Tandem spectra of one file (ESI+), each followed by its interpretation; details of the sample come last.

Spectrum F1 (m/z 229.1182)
70.0659:40[C4H8N+] 85.0404:36 86.0972:75[C5H12N+] 113.0351:44[C4H5N2O2+] 113.1079:28 116.0714:21 141.1026:748[C7H13N2O+ loss of C3H4O3] 151.0869:28 155.1183:29 169.0977:239[C8H13N2O2+ loss of C2H4O2] 183.1132:22 193.0978:21 201.1239:52[C9H17N2O3+ loss of CO] 211.1083:999[C10H15N2O3+ loss of H2O] 212.1110:38 229.1199:48[precursor]
What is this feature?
Composition C10H17N2O4+; not identified further. Possibly formed in the source. It comes off at 6.8 min.

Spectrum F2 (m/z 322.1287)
61.0115:43 70.0659:304[C4H8N+] 72.0818:61[C4H10N+] 81.0342:129[C5H5O+] 84.0452:59[C4H6NO+] 84.0814:61[C5H10N+] 86.0973:112[C5H12N+] 96.0451:159[C5H6NO+] 97.0289:43[C5H5O2+] 110.0718:69 111.0445:73[C6H7O2+] 116.0711:101[C5H10NO2+] 144.0659:57[C6H10NO3+] 154.0506:48[C7H8NO3+] 164.1074:735[C10H14NO+] 175.0876:48 178.0863:102[C10H12NO2+] 179.1185:65 197.1294:50 210.1122:110 216.0665:45[C12H10NO3+] 230.0818:55[C13H12NO3+ loss of C3H8O3] 244.0958:52 258.0764:107[C14H12NO4+ loss of C2H8O2] 268.1663:66 276.0876:67[C14H14NO5+ loss of C2H6O] 276.1255:68 277.1915:138 286.0720:63 286.1089:42[C16H16NO4+ loss of 2 H2O] 295.1677:47 304.0819:97 304.1211:198 304.1665:215 305.1521:56 322.1304:999[precursor]
Best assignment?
Composition C16H20NO6+; not identified further. It comes off at 6.8 min.

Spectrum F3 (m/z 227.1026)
70.0659:324[C4H8N+] 72.0816:72[C4H10N+] 80.0503:123[C5H6N+] 84.0452:91[C4H6NO+] 84.0816:75[C5H10N+] 86.0972:513[C5H12N+] 105.0708:45[C8H9+] 116.0712:141[C5H10NO2+] 121.0765:292[C7H9N2+] 123.0921:50[C7H11N2+] 125.0711:35 128.0712:138[C6H10NO2+ loss of C4H5NO2] 135.0917:62[C8H11N2+ loss of C2H4O4] 136.0760:45[C8H10NO+ loss of C2H5NO3] 137.0713:119[C7H9N2O+ loss of C3H6O3] 139.0871:999[C7H11N2O+ loss of C3H4O3] 149.0714:37 152.0949:290[C8H12N2O+•] 153.1033:57[C8H13N2O+ loss of C2H2O3] 163.0873:38 164.0702:40 167.0827:34 171.1137:41[C8H15N2O2+ loss of C2O2] 181.0975:269[C9H13N2O2+ loss of CH2O2] 181.1347:93 182.0816:166[C9H12NO3+ loss of CH3NO] 185.0924:37 185.1286:77 191.1194:74 199.1807:50 209.0705:32 209.0928:122[C10H13N2O3+ loss of H2O] 209.1292:260 210.0766:200[C10H12NO4+ loss of NH3] 210.1113:72 227.1040:971[precursor]
What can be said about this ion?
Composition C10H15N2O4+; not identified further. It comes off at 6.8 min.

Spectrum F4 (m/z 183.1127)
121.0766:16 123.0922:102[C7H11N2+ loss of C2H4O2] 135.0921:108[C8H11N2+ loss of CH4O2] 139.0871:29[C7H11N2O+ loss of C2H4O] 165.1027:667[C9H13N2O+ loss of H2O] 183.1133:999[precursor]
Best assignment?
Composition C9H15N2O2+; not identified further. Possibly formed in the source. It comes off at 6.8 min.

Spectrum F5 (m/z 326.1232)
70.0660:357[C4H8N+] 72.0816:25 84.0452:41[C4H6NO+] 86.0972:62[C5H12N+] 102.0555:21 116.0712:72[C5H10NO2+] 126.0554:22 130.0504:188[C5H8NO3+] 132.0659:29 137.0601:999[C8H9O2+] 156.0774:21 161.0602:29 179.0708:49[C10H11O3+] 183.1498:370 211.1448:90 222.0769:216[C11H12NO4+] 229.1555:265 238.0718:385[C11H12NO5+ loss of C4H8O2] 244.0970:21 246.1606:30 248.0921:31 262.1068:26 290.1026:90[C15H16NO5+ loss of 2 H2O] 308.1549:24
Identity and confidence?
Likely formula C15H19NO7 ([M+H]+, ion C15H20NO7+). It comes off at 6.8 min.

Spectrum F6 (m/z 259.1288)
70.0659:60[C4H8N+] 81.0341:49[C5H5O+] 84.0452:66[C4H6NO+] 84.0816:44[C5H10N+] 86.0971:200[C5H12N+] 96.0450:999[C5H6NO+] 119.0496:272[C8H7O+] 120.0815:47[C8H10N+] 123.0444:89[C7H7O2+] 128.1071:74[C7H14NO+] 129.0663:138[C5H9N2O2+] 144.1024:287[C7H14NO2+] 145.0609:94[C5H9N2O3+] 147.0444:109[C9H7O2+] 157.0613:588[C6H9N2O3+] 165.0550:201[C9H9O3+ loss of C2H10N2O2] 185.1292:104[C9H17N2O2+ loss of C2H2O3] 196.0974:48[C10H14NO3+ loss of CH5NO2] 197.1077:78 200.1282:43[C10H18NO3+ loss of CHNO2] 213.1241:310[C10H17N2O3+ loss of CH2O2] 216.1263:975 217.1300:42 231.1318:171 241.1205:74
What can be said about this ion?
Likely formula C11H18N2O5 ([M+H]+, ion C11H19N2O5+). It comes off at 6.9 min.

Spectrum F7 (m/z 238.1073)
68.0503:130[C4H6N+] 70.0660:69[C4H8N+] 81.0342:322[C5H5O+] 84.0451:466[C4H6NO+] 86.0973:56[C5H12N+] 95.0495:47[C6H7O+] 109.0288:114[C6H5O2+] 111.0443:51[C6H7O2+] 114.0555:219[C5H8NO2+] 120.0578:64 120.0807:45[C8H10N+] 124.0400:87[C6H6NO2+] 124.0759:58[C7H10NO+] 125.0239:620[C6H5O3+] 126.0555:67[C6H8NO2+] 127.0394:62[C6H7O3+] 136.0765:64[C8H10NO+] 142.0504:605[C6H8NO3+ loss of C6H8O] 146.0600:43[C9H8NO+ loss of C3H8O3] 148.0761:226[C9H10NO+ loss of C3H6O3] 164.0710:484[C9H10NO2+ loss of C3H6O2] 174.0555:226[C10H8NO2+ loss of C2H8O2] 176.0714:150[C10H10NO2+ loss of C2H6O2] 177.0552:673[C10H9O3+ loss of C2H7NO] 178.0869:119[C10H12NO2+ loss of C2H4O2] 192.0661:999[C10H10NO3+ loss of C2H6O] 192.1015:187 192.1368:55 193.1340:46 203.0341:175 210.0763:179[C10H12NO4+ loss of C2H4] 210.1126:42[C11H16NO3+ loss of CO] 220.0612:615 220.0970:195[C12H14NO3+ loss of H2O] 220.1329:77 238.1074:593[precursor]
What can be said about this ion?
Likely formula C12H15NO4 ([M+H]+, ion C12H16NO4+). It comes off at 6.9 min.
Structure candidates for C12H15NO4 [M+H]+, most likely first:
N-benzylglutamic acid, O=C(O)CCC(NCc1ccccc1)C(=O)O: 0.05
O=C(O)c1ccc(CNC(=O)C2CCCC2)o1: 0.05
1-[3-(furan-2-yl)propanoyl]pyrrolidine-2-carboxylic acid, O=C(O)C1CCCN1C(=O)CCc1ccco1: 0.04
other: 0.86

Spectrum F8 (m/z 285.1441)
135.0921:142[C8H11N2+] 144.1022:27 147.0920:32 149.1078:122[C9H13N2+] 151.0869:44[C8H11N2O+] 153.1027:28 159.0921:54[C10H11N2+] 165.1030:21 177.1028:864[C10H13N2O+] 178.1065:28 195.1133:830[C10H15N2O2+ loss of C3H6O3] 196.1164:33 213.1240:312[C10H17N2O3+ loss of C3H4O2] 267.1346:999[C13H19N2O4+ loss of H2O] 268.1380:51 285.1461:313[precursor]
Identity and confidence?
Likely formula C13H20N2O5 ([M+H]+, ion C13H21N2O5+). It comes off at 6.9 min.

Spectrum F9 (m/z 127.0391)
53.0394:33[C4H5+ loss of C2H2O3] 55.0187:30[C3H3O+ loss of C3H4O2] 71.0500:33[C4H7O+ loss of C2O2] 81.0343:118[C5H5O+ loss of CH2O2] 81.0712:11 82.0659:28 99.0447:15 109.0290:395[C6H5O2+ loss of H2O] 127.0395:999[precursor]
What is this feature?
Composition C6H7O3+; not identified further. It comes off at 6.9 min.

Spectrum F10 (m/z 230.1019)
70.0659:952[C4H8N+] 71.0691:280 72.0815:419[C4H10N+] 81.0342:292[C5H5O+] 81.0706:293[C6H9+] 86.0608:417[C4H8NO+] 86.0971:744[C5H12N+] 87.1004:205 91.0549:201[C7H7+] 97.0290:248[C5H5O2+] 98.0607:470[C5H8NO+] 98.0971:331[C6H12N+] 110.0607:745[C6H8NO+] 120.0812:221[C8H10N+] 121.0653:999[C8H9O+] 128.1073:308[C7H14NO+] 142.0868:299[C7H12NO2+ loss of C3H4O3] 142.1065:213 149.0557:534 156.1024:206[C8H14NO2+ loss of C2H2O3] 156.1219:257 165.0548:436[C9H9O3+ loss of CH7NO2] 166.0587:942 166.0864:886[C9H12NO2+ loss of CH2O2 + H2O] 170.1003:223 175.0879:253 182.0818:225[C9H12NO3+ loss of CH4O2] 184.0969:982[C9H14NO3+ loss of CH2O2] 184.1159:265 190.0501:291 194.0812:519[C10H12NO3+ loss of 2 H2O] 202.0863:397 203.1183:278 212.0917:637[C10H14NO4+ loss of H2O] 212.1108:638 212.1291:470
What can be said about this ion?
Likely formula C10H15NO5 ([M+H]+, ion C10H16NO5+). It comes off at 6.9 min.

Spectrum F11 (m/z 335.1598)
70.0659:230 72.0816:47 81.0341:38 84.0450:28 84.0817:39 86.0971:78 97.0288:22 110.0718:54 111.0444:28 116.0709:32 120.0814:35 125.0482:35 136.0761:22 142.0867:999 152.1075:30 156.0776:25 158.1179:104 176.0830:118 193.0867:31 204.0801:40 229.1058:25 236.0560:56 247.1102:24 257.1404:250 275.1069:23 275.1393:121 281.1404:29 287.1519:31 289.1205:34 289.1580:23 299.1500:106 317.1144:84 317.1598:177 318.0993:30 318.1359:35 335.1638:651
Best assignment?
No annotation. It comes off at 6.9 min.

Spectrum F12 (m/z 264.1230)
70.0659:173[C4H8N+] 71.0692:61 86.0971:30 116.0710:51[C5H10NO2+] 117.0746:21 120.0813:34 121.0848:28 158.0815:41[C7H12NO3+] 172.0972:57[C8H14NO3+ loss of C6H4O] 204.0860:25 218.0817:999[C12H12NO3+ loss of C2H6O] 219.0855:54 264.1241:235[precursor]
Identity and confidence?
Tentative composition C14H18NO4+. It comes off at 6.9 min.
Structure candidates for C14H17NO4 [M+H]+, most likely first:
2-(2,2-diethoxyethyl)isoindole-1,3-dione, CCOC(CN1C(=O)c2ccccc2C1=O)OCC: 0.17
other: 0.83

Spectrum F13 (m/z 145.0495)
53.0394:35 55.0187:22 57.0344:31 62.9299:27 71.0500:233[C4H7O+ loss of C2H2O3] 73.0657:34 81.0343:81[C5H5O+ loss of CH2O2 + H2O] 85.0293:73[C4H5O2+ loss of C2H4O2] 99.0447:999[C5H7O2+ loss of CH2O2] 99.0991:21 101.0238:21 103.9564:59 121.9667:238 127.0395:325[C6H7O3+ loss of H2O] 145.0501:207[precursor]
What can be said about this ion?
Composition C6H9O4+; not identified further. It comes off at 6.9 min.

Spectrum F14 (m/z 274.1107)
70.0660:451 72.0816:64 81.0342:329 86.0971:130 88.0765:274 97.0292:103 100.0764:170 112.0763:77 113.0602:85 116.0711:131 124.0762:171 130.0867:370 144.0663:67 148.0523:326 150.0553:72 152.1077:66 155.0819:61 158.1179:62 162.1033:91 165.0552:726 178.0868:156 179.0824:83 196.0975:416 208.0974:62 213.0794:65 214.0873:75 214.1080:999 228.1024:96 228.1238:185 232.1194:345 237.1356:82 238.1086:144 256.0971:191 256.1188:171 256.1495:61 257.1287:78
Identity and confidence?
No confident match or formula. It comes off at 6.9 min.

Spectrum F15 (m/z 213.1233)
61.0292:20[C2H5O2+] 70.0659:89[C4H8N+] 72.0815:39[C4H10N+] 86.0971:41[C5H12N+] 116.0711:25[C5H10NO2+ loss of C5H7NO] 123.0921:25[C7H11N2+ loss of C3H6O3] 135.0921:225[C8H11N2+ loss of C2H6O3] 147.0921:17 149.1077:82[C9H13N2+ loss of CH2O2 + H2O] 151.0870:35[C8H11N2O+ loss of C2H6O2] 159.0921:15 165.1028:34[C9H13N2O+ loss of CH4O2] 177.1028:471[C10H13N2O+ loss of 2 H2O] 195.0558:268 195.1132:392[C10H15N2O2+ loss of H2O] 196.0600:10 213.1238:999[precursor]
Which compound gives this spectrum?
Likely formula C10H16N2O3 ([M+H]+, ion C10H17N2O3+). Likely class: Diazines. It comes off at 6.9 min.
Structure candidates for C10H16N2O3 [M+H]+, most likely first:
Cc1cnc(C)c(CC(O)C(O)CO)n1 (in silico): 0.08
4-(5,6-dimethylpyrazin-2-yl)butane-1,2,3-triol, Cc1ncc(CC(O)C(O)CO)nc1C: 0.07
Cc1cnc(CC(O)C(O)CO)c(C)n1 (in silico): 0.04
other: 0.81

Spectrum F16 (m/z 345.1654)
70.0659:122[C4H8N+] 72.0816:384[C4H10N+] 81.0342:83[C5H5O+] 85.0292:96[C4H5O2+] 86.0972:455[C5H12N+] 97.0291:494[C5H5O2+] 109.0290:115[C6H5O2+] 121.0653:215[C8H9O+] 128.0713:63[C6H10NO2+] 132.1024:140[C6H14NO2+] 155.1186:66[C8H15N2O+] 157.0977:77[C7H13N2O2+] 158.0967:78[C11H12N+] 168.0663:56[C8H10NO3+] 183.0924:354[C12H11N2+] 183.1134:539[C9H15N2O2+] 186.1247:134 189.1235:110[C8H17N2O3+] 197.1288:89[C10H17N2O2+] 201.1240:999[C9H17N2O3+] 211.1083:215[C10H15N2O3+] 213.1241:150[C10H17N2O3+] 214.1198:84 225.1240:310[C11H17N2O3+] 237.1609:86[C13H21N2O2+] 239.1396:126[C12H19N2O3+] 246.1454:84 251.1401:59[C13H19N2O3+ loss of C2H6O4] 263.1397:176[C14H19N2O3+ loss of CH6O4] 267.1347:283[C13H19N2O4+ loss of C2H6O3] 291.1346:92[C15H19N2O4+ loss of 3 H2O] 297.1467:114[C14H21N2O5+ loss of CH4O2] 309.1458:216[C15H21N2O5+ loss of 2 H2O] 317.0807:109 327.1569:58[C15H23N2O6+ loss of H2O] 327.1933:159
Best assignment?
Tentative composition C15H25N2O7+. This ion alone may not settle the call. It comes off at 6.9 min.

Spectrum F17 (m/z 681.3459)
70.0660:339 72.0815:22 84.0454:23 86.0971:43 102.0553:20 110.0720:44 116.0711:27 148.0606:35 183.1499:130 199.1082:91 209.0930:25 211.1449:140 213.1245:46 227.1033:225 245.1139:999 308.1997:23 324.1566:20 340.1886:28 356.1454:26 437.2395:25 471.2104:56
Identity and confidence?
No confident match or formula. It comes off at 7.0 min.

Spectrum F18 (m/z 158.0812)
78.9979:33 84.0451:999[C4H6NO+ loss of C3H6O2] 97.0082:23 106.9926:340 112.0763:74[C6H10NO+ loss of CH2O2] 112.1127:41 125.0030:186 130.0506:21 130.0867:46[C6H12NO2+ loss of CO] 158.0819:368[precursor]
What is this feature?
Composition C7H12NO3+; not identified further. It comes off at 7.0 min.
Structure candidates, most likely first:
ethyl (2R)-5-hydroxy-3,4-dihydro-2H-pyrrole-2-carboxylate, CCOC(=O)C1CCC(=O)N1 as [M+H]+: 0.15
4-amino-5-ethoxy-5-oxopentanoic acid, CCOC(=O)C(N)CCC(=O)O as [M+H-H2O]+: 0.09
Poly(gamma-ethyl L-glutamate), CCOC(=O)CCC(N)C(=O)O as [M+H-H2O]+: 0.04
other: 0.72

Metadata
Source given for the study: cereal vinegar sediment (food)
Instrument: Q Exactive HF-X
Study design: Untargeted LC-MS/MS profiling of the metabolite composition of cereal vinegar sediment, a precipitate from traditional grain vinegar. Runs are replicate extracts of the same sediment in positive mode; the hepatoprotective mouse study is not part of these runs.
Material: cereal vinegar sediment
Method: positive mode, HSS T3, Q Exactive HF-X
Extract: 80% methanol
Study: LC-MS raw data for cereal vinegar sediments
Keywords: cereal vinegar sediment, LC-MS
